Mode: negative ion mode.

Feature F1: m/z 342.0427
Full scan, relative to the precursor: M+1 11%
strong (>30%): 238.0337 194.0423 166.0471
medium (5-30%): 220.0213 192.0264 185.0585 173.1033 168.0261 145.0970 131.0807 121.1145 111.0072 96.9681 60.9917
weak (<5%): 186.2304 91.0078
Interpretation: Ion C11H13NNaO10-, likely [M+Na-2H]- of C11H15NO10; structure open. This ion alone may not settle the call. RT 12.9 min. CE 35.
Annotated peaks: 111.0072 = C3H4NaO3-; 194.0423 = C7H9NNaO4-; 238.0337 = C8H9NNaO6-

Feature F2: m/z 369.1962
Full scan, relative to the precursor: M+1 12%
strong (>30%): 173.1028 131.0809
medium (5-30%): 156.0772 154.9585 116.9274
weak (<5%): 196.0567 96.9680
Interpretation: The ion is C12H26N8NaO4-. This ion alone may not settle the call. RT 13.1 min. CE 35.
Annotated peaks: 156.0772 = C6H10N3O2-

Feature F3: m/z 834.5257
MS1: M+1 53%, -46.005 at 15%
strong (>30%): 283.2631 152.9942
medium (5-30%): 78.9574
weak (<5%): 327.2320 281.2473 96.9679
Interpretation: The ion is C46H77NO10P-. Likely class: Glycerophospholipids. RT 1.4 min. CE 35.
Annotated peaks: 283.2631 = C18H35O2-

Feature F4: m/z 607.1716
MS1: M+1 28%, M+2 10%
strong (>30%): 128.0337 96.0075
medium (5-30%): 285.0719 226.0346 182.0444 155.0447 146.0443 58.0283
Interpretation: The ion is C22H31N4O16-. RT 10.0 min. CE 35.
Candidates for C11H16N2O8 [2M-H]-, with the chance of each: spaglumic acid, CC(=O)NC(CC(=O)O)C(=O)NC(CCC(=O)O)C(=O)O, p=0.30; CC(=O)NC(CC(=O)NC(CCC(=O)O)C(=O)O)C(=O)O, p=0.11; none of these, p=0.59
Annotated peaks: 182.0444 = C6H6N4O3-•; 226.0346 = C9H8NO6-; 285.0719 = C11H13N2O7-

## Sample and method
Species: Mus musculus
Instrument: Thermo Q Exactive Orbitrap
Study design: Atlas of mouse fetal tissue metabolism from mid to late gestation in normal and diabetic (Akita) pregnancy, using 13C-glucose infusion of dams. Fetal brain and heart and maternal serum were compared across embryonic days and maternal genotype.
Material: fetal brain
Time: embryonic day 15
Treatment: 13C-glucose infusion of dam for 3 hours
Genotype: wild type dam
Health: normal pregnancy (euglycemic)
Title: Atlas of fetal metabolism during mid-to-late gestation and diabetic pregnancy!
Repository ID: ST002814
